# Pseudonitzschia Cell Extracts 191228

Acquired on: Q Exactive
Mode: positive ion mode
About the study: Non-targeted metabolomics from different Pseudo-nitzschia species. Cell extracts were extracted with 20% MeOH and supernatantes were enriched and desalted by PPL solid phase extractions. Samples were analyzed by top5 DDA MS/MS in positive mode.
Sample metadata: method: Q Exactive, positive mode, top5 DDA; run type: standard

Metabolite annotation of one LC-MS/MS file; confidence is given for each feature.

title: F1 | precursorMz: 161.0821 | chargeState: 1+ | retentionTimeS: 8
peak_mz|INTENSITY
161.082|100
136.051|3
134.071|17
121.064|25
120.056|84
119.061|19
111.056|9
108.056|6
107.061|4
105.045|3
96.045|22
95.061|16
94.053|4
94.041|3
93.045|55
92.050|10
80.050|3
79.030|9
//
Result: The ion is C8H9N4+. Estimated probability 1.00.
Peak formulas, by exact mass: m/z 79.030 C4H3N2+ (C4H6N2 lost); m/z 92.050 C6H6N+ (C2H3N3 lost); m/z 93.045 C5H5N2+ (C3H4N2 lost); m/z 95.061 C5H7N2+ (C3H2N2 lost); m/z 107.061 C6H7N2+ (C2H2N2 lost); m/z 108.056 C5H6N3+ (C3H3N lost); m/z 119.061 C7H7N2+ (CH2N2 lost); m/z 120.056 C6H6N3+ (C2H3N lost); m/z 121.064 C6H7N3+•; m/z 134.071 C7H8N3+ (HCN lost); m/z 161.082 C8H9N4+ (precursor)

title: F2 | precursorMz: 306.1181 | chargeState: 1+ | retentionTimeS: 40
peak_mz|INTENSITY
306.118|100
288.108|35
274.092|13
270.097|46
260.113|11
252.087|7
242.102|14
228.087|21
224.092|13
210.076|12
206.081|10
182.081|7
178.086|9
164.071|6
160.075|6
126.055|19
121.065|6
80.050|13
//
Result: Likely formula C12H19NO8 ([M+H]+, ion C12H20NO8+). Estimated probability 0.98.
Peak formulas, by exact mass: m/z 80.050 C5H6N+; m/z 121.065 C8H9O+; m/z 126.055 C6H8NO2+; m/z 160.075 C10H10NO+; m/z 164.071 C9H10NO2+; m/z 178.086 C10H12NO2+; m/z 182.081 C9H12NO3+; m/z 206.081 C11H12NO3+; m/z 210.076 C10H12NO4+ (C2H8O4 lost); m/z 224.092 C11H14NO4+ (CH6O4 lost); m/z 228.087 C10H14NO5+ (C2H6O3 lost); m/z 242.102 C11H16NO5+ (CH2O2 + H2O lost); m/z 252.087 C12H14NO5+ (3 H2O lost); m/z 260.113 C11H18NO6+ (CH2O2 lost); m/z 270.097 C12H16NO6+ (2 H2O lost); m/z 274.092 C11H16NO7+ (CH4O lost); m/z 306.118 C12H20NO8+ (precursor)

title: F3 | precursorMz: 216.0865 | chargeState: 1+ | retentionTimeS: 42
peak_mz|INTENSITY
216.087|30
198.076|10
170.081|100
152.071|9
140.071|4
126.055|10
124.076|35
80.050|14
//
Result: Likely formula C9H13NO5 ([M+H]+, ion C9H14NO5+). Likely class: Carboxylic acids and derivatives. Estimated probability 0.96.
Peak formulas, by exact mass: m/z 80.050 C5H6N+; m/z 124.076 C7H10NO+ (C2H4O4 lost); m/z 126.055 C6H8NO2+ (C3H6O3 lost); m/z 140.071 C7H10NO2+ (C2H4O3 lost); m/z 152.071 C8H10NO2+ (CH2O2 + H2O lost); m/z 170.081 C8H12NO3+ (CH2O2 lost); m/z 198.076 C9H12NO4+ (H2O lost); m/z 216.087 C9H14NO5+ (precursor)

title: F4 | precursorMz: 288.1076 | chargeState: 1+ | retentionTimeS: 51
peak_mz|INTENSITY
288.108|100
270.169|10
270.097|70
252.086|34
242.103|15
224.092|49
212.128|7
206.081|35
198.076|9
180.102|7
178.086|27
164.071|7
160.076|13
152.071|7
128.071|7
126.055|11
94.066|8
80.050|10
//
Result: Likely formula C12H17NO7 ([M+H]+, ion C12H18NO7+). Estimated probability 0.97.
Peak formulas, by exact mass: m/z 80.050 C5H6N+; m/z 94.066 C6H8N+; m/z 126.055 C6H8NO2+; m/z 128.071 C6H10NO2+; m/z 152.071 C8H10NO2+; m/z 160.076 C10H10NO+; m/z 164.071 C9H10NO2+; m/z 178.086 C10H12NO2+; m/z 180.102 C10H14NO2+; m/z 198.076 C9H12NO4+ (C3H6O3 lost); m/z 206.081 C11H12NO3+ (CH6O4 lost); m/z 224.092 C11H14NO4+ (CH2O2 + H2O lost); m/z 242.103 C11H16NO5+ (CH2O2 lost); m/z 252.086 C12H14NO5+ (2 H2O lost); m/z 270.097 C12H16NO6+ (H2O lost); m/z 288.108 C12H18NO7+ (precursor)

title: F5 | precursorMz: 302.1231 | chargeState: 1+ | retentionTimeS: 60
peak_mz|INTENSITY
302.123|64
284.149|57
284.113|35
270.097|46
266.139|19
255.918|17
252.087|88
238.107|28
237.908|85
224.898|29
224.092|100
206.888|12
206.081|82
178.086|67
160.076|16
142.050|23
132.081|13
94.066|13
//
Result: Likely formula C13H19NO7 ([M+H]+, ion C13H20NO7+). Estimated probability 0.95.
Peak formulas, by exact mass: m/z 94.066 C6H8N+; m/z 132.081 C9H10N+; m/z 142.050 C6H8NO3+; m/z 160.076 C10H10NO+; m/z 178.086 C10H12NO2+; m/z 206.081 C11H12NO3+ (C2H8O4 lost); m/z 224.092 C11H14NO4+ (C2H6O3 lost); m/z 238.107 C12H16NO4+ (CH2O2 + H2O lost); m/z 252.087 C12H14NO5+ (CH6O2 lost); m/z 284.113 C13H18NO6+ (H2O lost); m/z 302.123 C13H20NO7+ (precursor)
